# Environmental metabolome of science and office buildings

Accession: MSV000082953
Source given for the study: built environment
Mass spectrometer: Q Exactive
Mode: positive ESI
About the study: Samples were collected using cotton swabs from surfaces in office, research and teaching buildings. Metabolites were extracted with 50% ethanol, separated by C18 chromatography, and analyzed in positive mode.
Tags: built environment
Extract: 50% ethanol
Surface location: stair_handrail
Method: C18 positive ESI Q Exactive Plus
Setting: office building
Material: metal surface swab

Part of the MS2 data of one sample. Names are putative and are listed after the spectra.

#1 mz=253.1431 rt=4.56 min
217.1222 100 C14H17O2+ (loss of 2 H2O)
235.1333 92 C14H19O3+ (loss of H2O)
85.0647 76 C5H9O+ (loss of C9H12O3)
209.1170 67 C12H17O3+ (loss of C2H4O)
235.1698 66
81.0698 60 C6H9+ (loss of C8H12O4)
189.1273 59 C13H17O+ (loss of CH2O2 + H2O)
107.0854 58 C8H11+ (loss of C6H10O4)
93.0698 50 C7H9+ (loss of C7H12O4)
95.0854 50 C7H11+ (loss of C7H10O4)
109.0647 46 C7H9O+ (loss of C7H12O3)
101.0597 45 C5H9O2+ (loss of C9H12O2)
125.0596 45 C7H9O2+ (loss of C7H12O2)
253.1440 42 C14H21O4+ precursor
#2 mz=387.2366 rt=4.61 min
125.0959 100 C8H13O+
97.1011 92 C7H13+
189.1120 73 C9H17O4+ (loss of C11H18O3)
387.2391 62 C20H35O7+ precursor
284.2579 47
83.0854 37 C6H11+
55.0545 36 C4H7+
107.0854 32 C8H11+
79.0542 22 C6H7+
266.2476 20
81.0698 16 C6H9+
143.1065 15 C8H15O2+
283.2458 15
67.0543 13 C5H7+
#3 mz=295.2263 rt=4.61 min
277.2157 100 C18H29O2+ (loss of H2O)
295.2263 45 C18H31O3+ precursor
99.0803 40 C6H11O+ (loss of C12H20O2)
71.0855 38 C5H11+
81.0698 37 C6H9+
95.0854 34 C7H11+
67.0543 33 C5H7+
93.0698 32 C7H9+
151.1116 31 C10H15O+ (loss of C8H16O2)
107.0854 29 C8H11+ (loss of C10H20O3)
125.0959 29 C8H13O+ (loss of C10H18O2)
111.0803 27 C7H11O+ (loss of C11H20O2)
109.1011 26 C8H13+ (loss of C10H18O3)
83.0854 25 C6H11+
#4 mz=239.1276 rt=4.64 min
163.0752 100 C10H11O2+ (loss of C3H8O2)
105.0334 84 C7H5O+ (loss of C6H14O3)
59.0494 71 C3H7O+ (loss of C10H12O3)
89.0596 8 C4H9O2+ (loss of C9H10O2)
221.1528 7
164.0785 6
192.1378 5
57.0338 5 C3H5O+ (loss of C10H14O3)
117.0909 5 C6H13O2+ (loss of C7H6O2)
123.0803 5 C8H11O+ (loss of C5H8O3)
95.0855 5 C7H11+ (loss of C6H8O4)
81.0698 4 C6H9+ (loss of C7H10O4)
93.0698 4
95.0491 4
#5 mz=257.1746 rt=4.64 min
69.0699 100 C5H9+ (loss of C9H16O4)
115.0389 81 C5H7O3+ (loss of C9H18O)
87.0440 63 C4H7O2+ (loss of C10H18O2)
239.2116 50
212.2007 48
238.2161 44
83.0854 43 C6H11+ (loss of C8H14O4)
142.1225 39
100.0756 24
95.0854 23 C7H11+ (loss of C7H14O4)
57.0701 21 C4H9+
81.0698 20 C6H9+ (loss of C8H16O4)
221.2033 19
67.0543 17 C5H7+ (loss of C9H18O4)
#6 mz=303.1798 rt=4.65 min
143.0701 100 C7H11O3+ (loss of C8H16O3)
115.0753 75 C6H11O2+ (loss of C9H16O4)
161.0807 66 C7H13O4+ (loss of C8H14O2)
129.0909 48 C7H13O2+ (loss of C8H14O4)
69.0699 43 C5H9+
83.0854 40 C6H11+
113.0596 39 C6H9O2+ (loss of C9H18O4)
125.0960 37 C8H13O+ (loss of C7H14O5)
175.0965 30 C8H15O4+ (loss of C7H12O2)
111.0804 24 C7H11O+ (loss of C8H16O5)
125.0596 24 C7H9O2+ (loss of C8H18O4)
97.1011 23 C7H13+
97.0647 20 C6H9O+
143.1065 17 C8H15O2+ (loss of C7H12O4)
#7 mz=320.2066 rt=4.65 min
115.0753 100 C6H11O2+
129.0909 60 C7H13O2+ (loss of C8H17NO4)
143.0702 54 C7H11O3+ (loss of C8H19NO3)
91.0541 50 C7H7+
161.0809 45 C7H13O4+ (loss of C8H17NO2)
228.2320 32
175.0967 29 C8H15O4+ (loss of C7H15NO2)
125.0960 27 C8H13O+ (loss of C7H17NO5)
69.0699 24 C5H9+
83.0854 23 C6H11+
111.0804 21 C7H11O+
189.1121 20 C9H17O4+ (loss of C6H13NO2)
85.0647 16 C5H9O+
125.0596 15 C7H9O2+ (loss of C8H21NO4)
#8 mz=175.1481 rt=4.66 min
175.1479 100 C13H19+ precursor
119.0855 52 C9H11+ (loss of C4H8)
133.1011 37 C10H13+ (loss of C3H6)
105.0698 20 C8H9+ (loss of C5H10)
95.0855 17 C7H11+ (loss of C6H8)
83.0854 15 C6H11+ (loss of C7H8)
81.0698 13 C6H9+ (loss of C7H10)
147.1168 12 C11H15+ (loss of C2H4)
69.0699 9 C5H9+ (loss of C8H10)
87.0440 8
111.0804 8
91.0541 7 C7H7+ (loss of C6H12)
107.0855 7 C8H11+ (loss of C5H8)
93.0698 7 C7H9+ (loss of C6H10)
#9 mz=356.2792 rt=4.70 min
356.2791 100 C20H38NO4+ precursor
58.0654 84 C3H8N+
123.1167 22 C9H15+
140.1432 12 C9H18N+
81.0698 9 C6H9+
254.2111 7 C15H28NO2+ (loss of C5H10O2)
84.0807 6 C5H10N+
314.2324 3
95.0854 3
217.1430 3
67.0543 2
149.0596 2
#10 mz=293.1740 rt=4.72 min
293.1733 100 C17H25O4+ precursor
275.1641 58 C17H23O3+ (loss of H2O)
275.2002 53
95.0854 47 C7H11+ (loss of C10H14O4)
247.1690 44 C16H23O2+ (loss of CH2O2)
81.0698 42 C6H9+
107.0854 38 C8H11+ (loss of C9H14O4)
109.1010 36 C8H13+ (loss of C9H12O4)
151.1115 36 C10H15O+ (loss of C7H10O3)
119.0854 34 C9H11+ (loss of C8H14O4)
149.0959 33 C10H13O+ (loss of C7H12O3)
93.0698 32 C7H9+
145.1010 31 C11H13+ (loss of C6H12O4)
121.1010 31 C9H13+ (loss of C8H12O4)
#11 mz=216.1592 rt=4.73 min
76.0392 100 C2H6NO2+ (loss of C9H16O)
71.0855 35 C5H11+ (loss of C6H11NO3)
57.0701 32 C4H9+ (loss of C7H13NO3)
141.1272 29 C9H17O+ (loss of C2H5NO2)
81.0698 14 C6H9+ (loss of C5H13NO3)
123.1166 7 C9H15+ (loss of C2H7NO3)
67.0543 6 C5H7+ (loss of C6H15NO3)
95.0854 2
157.1011 2
153.0669 2
97.1010 2
#12 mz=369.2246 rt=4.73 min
369.2270 100 C20H33O6+ precursor
277.1796 71 C17H25O3+ (loss of C3H8O3)
121.1011 46 C9H13+
259.1691 45 C17H23O2+ (loss of C3H10O4)
95.0854 37 C7H11+
81.0698 34 C6H9+
107.0854 32 C8H11+
93.0698 31 C7H9+
249.1846 28 C16H25O2+ (loss of C4H8O4)
133.1011 25 C10H13+
67.0543 23 C5H7+
135.1167 22 C10H15+
231.1740 21 C16H23O+ (loss of C4H10O5)
213.1636 20

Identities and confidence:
1 (253.1431): Ion formula C14H21O4+; adduct and structure open.
2 (387.2366): Ion formula C20H35O7+; adduct and structure open.
3 (295.2263): Ion formula C18H31O3+; adduct and structure open.
4 (239.1276): Ion formula C13H19O4+; adduct and structure open.
5 (257.1746): Ion formula C14H25O4+; adduct and structure open.
6 (303.1798): Likely formula C15H26O6 ([M+H]+, ion C15H27O6+).
7 (320.2066): Ion formula C15H30NO6+; adduct and structure open.
8 (175.1481): Ion formula C13H19+; adduct and structure open.
9 (356.2792): Ion formula C20H38NO4+; adduct and structure open.
10 (293.1740): Ion formula C17H25O4+; adduct and structure open. May be an in-source fragment.
11 (216.1592): Likely formula C11H21NO3 ([M+H]+, ion C11H22NO3+).
Ranked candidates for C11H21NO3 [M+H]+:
- N-Nonanoylglycine, CCCCCCCCC(=O)NCC(=O)O: 0.25
- something else: 0.75
12 (369.2246): Ion formula C20H33O6+; adduct and structure open.
